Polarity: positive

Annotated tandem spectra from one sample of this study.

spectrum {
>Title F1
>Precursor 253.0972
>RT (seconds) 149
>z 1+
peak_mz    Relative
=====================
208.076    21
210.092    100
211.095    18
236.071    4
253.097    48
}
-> The ion is C15H13N2O2+. Class: Benzazepines.
Fragment ions: 253.097 C15H13N2O2+ precursor | 236.071 C15H10NO2+ (NH3 lost) | 210.092 C14H12NO+ (HNCO lost) | 208.076 C14H10NO+ (CH3NO lost)

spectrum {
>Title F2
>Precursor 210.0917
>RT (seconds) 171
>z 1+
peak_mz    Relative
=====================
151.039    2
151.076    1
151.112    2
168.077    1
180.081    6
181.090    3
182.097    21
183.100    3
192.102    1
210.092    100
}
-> The ion is C14H12NO+. Possibly formed in the source.
Fragment ions: 210.092 C14H12NO+ precursor | 182.097 C13H12N+ (CO lost) | 180.081 C13H10N+ (CH2O lost)

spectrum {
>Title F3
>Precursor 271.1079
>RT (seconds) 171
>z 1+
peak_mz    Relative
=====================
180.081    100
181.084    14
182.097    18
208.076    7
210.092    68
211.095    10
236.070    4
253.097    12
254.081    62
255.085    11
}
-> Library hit: 10,11-Dihydro-10,11-dihydroxycarbamazepine; C15H14N2O3; [M+H]+; NC(=O)N1c2ccccc2C(O)C(O)c2ccccc21. No standard was run, so an isomer is possible. Belongs to Organoheterocyclic compounds / Benzazepines.
Fragment ions: 254.081 C15H12NO3+ (NH3 lost) | 253.097 C15H13N2O2+ (H2O lost) | 236.070 C15H10NO2+ (H2O + NH3 lost) | 210.092 C14H12NO+ (CH3NO2 lost) | 208.076 C14H10NO+ (CH5NO2 lost) | 182.097 C13H12N+ (C2H3NO3 lost) | 180.081 C13H10N+ (C2H5NO3 lost)

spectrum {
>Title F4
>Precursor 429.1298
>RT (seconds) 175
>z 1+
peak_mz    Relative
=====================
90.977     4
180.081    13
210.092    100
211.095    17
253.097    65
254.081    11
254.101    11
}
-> Likely formula C21H20N2O8 ([M+H]+, ion C21H21N2O8+). Class: Benzazepines.
Fragment ions: 254.081 C15H12NO3+ | 253.097 C15H13N2O2+ | 210.092 C14H12NO+ | 180.081 C13H10N+
Ranked candidates for C21H20N2O8 [M+H]+: O=C(O)C1OC(NC(=O)N2c3ccccc3C3OC3c3ccccc32)C(O)C(O)C1O 0.41 | O=C1Cc2ccccc2N(C(=O)NC2OC(C(=O)O)C(O)C(O)C2O)c2ccccc21 0.12 | NC(=O)N1c2ccccc2C=C(OC2OC(C(=O)O)C(O)C(O)C2O)c2ccccc21 0.09 | not listed 0.38

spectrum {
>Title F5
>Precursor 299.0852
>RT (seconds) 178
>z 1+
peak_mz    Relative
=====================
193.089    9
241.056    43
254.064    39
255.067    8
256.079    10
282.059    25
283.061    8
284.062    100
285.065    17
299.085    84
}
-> Likely formula C16H14N2O2S ([M+H]+, ion C16H15N2O2S+). Class: Benzazepines.
Fragment ions: 299.085 C16H15N2O2S+ precursor | 284.062 C15H12N2O2S+• | 282.059 C16H12NO2S+ (NH3 lost) | 256.079 C15H14NOS+ (HNCO lost) | 254.064 C15H12NOS+ (CH3NO lost) | 241.056 C14H11NOS+•
Ranked candidates for C16H14N2O2S [M+H]+: 2-methylsulfinylbenzo[b][1]benzazepine-11-carboxamide, CS(=O)c1ccc2c(c1)N(C(N)=O)c1ccccc1C=C2 0.41 | 3-methylsulfinylbenzo[b][1]benzazepine-11-carboxamide, CS(=O)c1ccc2c(c1)C=Cc1ccccc1N2C(N)=O 0.09 | not listed 0.50

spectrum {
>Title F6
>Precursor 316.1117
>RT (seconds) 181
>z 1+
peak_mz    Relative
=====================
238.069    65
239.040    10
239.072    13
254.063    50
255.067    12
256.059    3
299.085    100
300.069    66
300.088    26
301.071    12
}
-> The ion is C16H18N3O2S+. This ion alone may not settle the call.
Fragment ions: 299.085 C16H15N2O2S+ (NH3 lost) | 254.063 C15H12NOS+ (CH6N2O lost) | 238.069 C15H12NS+ (CH6N2O2 lost)

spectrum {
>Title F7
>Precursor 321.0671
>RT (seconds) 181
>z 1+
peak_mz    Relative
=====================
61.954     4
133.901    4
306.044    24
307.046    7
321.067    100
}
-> Likely formula C16H14N2O2S ([M+Na]+, ion C16H14N2NaO2S+). This ion alone may not settle the call.
Fragment ions: 321.067 C16H14N2NaO2S+ precursor | 306.044 C15H11N2NaO2S+•

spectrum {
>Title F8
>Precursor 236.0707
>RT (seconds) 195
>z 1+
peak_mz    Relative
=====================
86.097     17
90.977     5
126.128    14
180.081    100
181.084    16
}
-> The ion is C15H10NO2+. This ion alone may not settle the call.
Fragment ions: 180.081 C13H10N+ (C2O2 lost)

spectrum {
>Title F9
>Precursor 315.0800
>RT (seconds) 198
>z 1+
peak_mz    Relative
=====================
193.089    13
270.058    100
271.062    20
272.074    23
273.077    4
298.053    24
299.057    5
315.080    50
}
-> Likely formula C16H14N2O3S ([M+H]+, ion C16H15N2O3S+).
Fragment ions: 315.080 C16H15N2O3S+ precursor | 298.053 C16H12NO3S+ (NH3 lost) | 272.074 C15H14NO2S+ (HNCO lost) | 270.058 C15H12NO2S+ (CH3NO lost) | 193.089 C14H11N+•

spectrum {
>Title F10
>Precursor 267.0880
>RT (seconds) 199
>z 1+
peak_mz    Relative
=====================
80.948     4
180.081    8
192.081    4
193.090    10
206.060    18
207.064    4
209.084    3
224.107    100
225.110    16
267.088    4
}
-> No confident match or formula.

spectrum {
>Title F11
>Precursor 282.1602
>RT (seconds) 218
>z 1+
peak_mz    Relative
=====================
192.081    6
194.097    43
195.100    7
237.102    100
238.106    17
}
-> Likely formula C17H19N3O ([M+H]+, ion C17H20N3O+). Class: Benzazepines.
Fragment ions: 237.102 C15H13N2O+ (C2H7N lost) | 194.097 C14H12N+ (C3H8N2O lost) | 192.081 C14H10N+ (C3H10N2O lost)
Ranked candidates for C17H19N3O [M+H]+: CN(C)C1Cc2ccccc2N(C(N)=O)c2ccccc21 (in silico) 0.14 | not listed 0.86

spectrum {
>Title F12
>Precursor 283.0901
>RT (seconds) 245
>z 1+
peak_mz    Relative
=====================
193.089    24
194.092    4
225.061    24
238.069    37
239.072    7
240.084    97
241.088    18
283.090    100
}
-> Likely formula C16H14N2OS ([M+H]+, ion C16H15N2OS+).
Fragment ions: 283.090 C16H15N2OS+ precursor | 240.084 C15H14NS+ (HNCO lost) | 238.069 C15H12NS+ (CH3NO lost) | 225.061 C14H11NS+• | 193.089 C14H11N+•
Ranked candidates for C16H14N2OS [M+H]+: 2-methylsulfanylbenzo[b][1]benzazepine-11-carboxamide, CSc1ccc2c(c1)N(C(N)=O)c1ccccc1C=C2 0.27 | 5-methylsulfanylbenzo[b][1]benzazepine-11-carboxamide, CSC1=Cc2ccccc2N(C(N)=O)c2ccccc21 0.13 | not listed 0.60

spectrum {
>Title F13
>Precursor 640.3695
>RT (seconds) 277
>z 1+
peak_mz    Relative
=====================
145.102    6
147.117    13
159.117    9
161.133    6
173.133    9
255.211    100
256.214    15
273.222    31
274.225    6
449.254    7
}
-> Likely formula C33H50O11 ([M+NH4]+, ion C33H54NO11+). Class: Steroids and steroid derivatives.
Fragment ions: 449.254 C25H37O7+ | 273.222 C19H29O+ | 255.211 C19H27+ | 173.133 C13H17+ | 161.133 C12H17+ | 159.117 C12H15+ | 147.117 C11H15+ | 145.102 C11H13+
